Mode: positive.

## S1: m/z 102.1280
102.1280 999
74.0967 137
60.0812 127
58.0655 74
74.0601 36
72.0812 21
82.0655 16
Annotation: The ion is C6H16N+. Likely class: Organonitrogen compounds. Retention 14.6 min. CE 30.
Peaks:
m/z 58.0655 C3H8N+ (loss of C3H8)
m/z 60.0812 C3H10N+ (loss of C3H6)
m/z 72.0812 C4H10N+ (loss of C2H6)
m/z 74.0967 C4H12N+ (loss of C2H4)
m/z 102.1280 precursor

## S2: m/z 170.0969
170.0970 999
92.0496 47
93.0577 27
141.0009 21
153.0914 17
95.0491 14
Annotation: The ion is C12H12N+. Retention 14.6 min. CE 30.
Peaks:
m/z 92.0496 C6H6N+ (loss of C6H6)
m/z 93.0577 C6H7N+•
m/z 170.0970 precursor

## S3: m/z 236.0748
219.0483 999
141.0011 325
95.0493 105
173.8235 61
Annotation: [M+NH4]+ of C12H10O2S: Diphenylsulfone, O=S(=O)(c1ccccc1)c1ccccc1. Likely class: Benzene and substituted derivatives. Retention 14.6 min. CE 30.
Peaks:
m/z 95.0493 C6H7O+
m/z 141.0011 C6H5O2S+ (piece *S(=O)(=O)c1ccccc1)
m/z 219.0483 C12H11O2S+ (loss of NH3)
Chance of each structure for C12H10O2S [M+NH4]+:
Diphenylsulfone, O=S(=O)(c1ccccc1)c1ccccc1: 0.95
other: 0.05

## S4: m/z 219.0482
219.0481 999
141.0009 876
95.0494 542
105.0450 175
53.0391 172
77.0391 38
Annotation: The ion is C12H11O2S+. Retention 14.6 min. CE 30.
Peaks:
m/z 53.0391 C4H5+
m/z 77.0391 C6H5+
m/z 95.0494 C6H7O+
m/z 141.0009 C6H5O2S+ (loss of C6H6)
m/z 219.0481 precursor

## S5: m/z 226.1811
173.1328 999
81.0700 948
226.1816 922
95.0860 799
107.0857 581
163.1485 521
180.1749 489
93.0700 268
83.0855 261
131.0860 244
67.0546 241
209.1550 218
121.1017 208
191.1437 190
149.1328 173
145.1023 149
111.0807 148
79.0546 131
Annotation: The ion is C13H24NO2+. Retention 14.6 min. CE 30.
Peaks:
m/z 67.0546 C5H7+
m/z 79.0546 C6H7+
m/z 81.0700 C6H9+
m/z 83.0855 C6H11+
m/z 93.0700 C7H9+
m/z 95.0860 C7H11+
m/z 107.0857 C8H11+
m/z 111.0807 C7H11O+
m/z 121.1017 C9H13+
m/z 131.0860 C10H11+ (loss of C3H13NO2)
m/z 145.1023 C11H13+ (loss of C2H11NO2)
m/z 149.1328 C11H17+ (loss of C2H7NO2)
m/z 163.1485 C12H19+ (loss of CH5NO2)
m/z 173.1328 C13H17+ (loss of 2 H2O + NH3)
m/z 180.1749 C12H22N+ (loss of CH2O2)
m/z 191.1437 C13H19O+ (loss of H2O + NH3)
m/z 209.1550 C13H21O2+ (loss of NH3)
m/z 226.1816 precursor

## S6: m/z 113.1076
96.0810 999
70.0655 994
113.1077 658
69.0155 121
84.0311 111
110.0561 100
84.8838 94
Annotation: Likely formula C6H12N2 ([M+H]+, ion C6H13N2+). Retention 14.5 min. CE 30.
Peaks:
m/z 70.0655 C4H8N+ (loss of C2H5N)
m/z 96.0810 C6H10N+ (loss of NH3)
m/z 113.1077 precursor

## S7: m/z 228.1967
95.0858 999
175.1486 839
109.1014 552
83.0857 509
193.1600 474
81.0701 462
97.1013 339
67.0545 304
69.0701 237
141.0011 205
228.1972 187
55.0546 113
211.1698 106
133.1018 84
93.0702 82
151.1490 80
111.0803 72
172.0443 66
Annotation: The ion is C13H26NO2+. Retention 14.6 min. CE 30.
Peaks:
m/z 55.0546 C4H7+
m/z 67.0545 C5H7+
m/z 69.0701 C5H9+
m/z 81.0701 C6H9+
m/z 83.0857 C6H11+
m/z 93.0702 C7H9+
m/z 95.0858 C7H11+
m/z 97.1013 C7H13+
m/z 109.1014 C8H13+
m/z 111.0803 C7H11O+
m/z 133.1018 C10H13+ (loss of C3H13NO2)
m/z 151.1490 C11H19+ (loss of C2H7NO2)
m/z 175.1486 C13H19+ (loss of 2 H2O + NH3)
m/z 193.1600 C13H21O+ (loss of H2O + NH3)
m/z 211.1698 C13H23O2+ (loss of NH3)
m/z 228.1972 precursor

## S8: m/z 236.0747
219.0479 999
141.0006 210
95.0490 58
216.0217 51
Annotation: [M+NH4]+ of C12H10O2S: Diphenylsulfone, O=S(=O)(c1ccccc1)c1ccccc1. Retention 14.6 min. CE 30.
Peaks:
m/z 95.0490 C6H7O+
m/z 141.0006 C6H5O2S+ (piece *S(=O)(=O)c1ccccc1)
m/z 219.0479 C12H11O2S+ (loss of NH3)
Chance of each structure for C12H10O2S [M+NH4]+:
Diphenylsulfone, O=S(=O)(c1ccccc1)c1ccccc1: 0.95
other: 0.05

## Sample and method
Sample origin: Homo sapiens
MS platform: Thermo Q Exactive Plus Orbitrap
This injection: method: HILIC, positive mode; material: jejunum lumen supernatant; time: time point 5; factor: Time point 5
Data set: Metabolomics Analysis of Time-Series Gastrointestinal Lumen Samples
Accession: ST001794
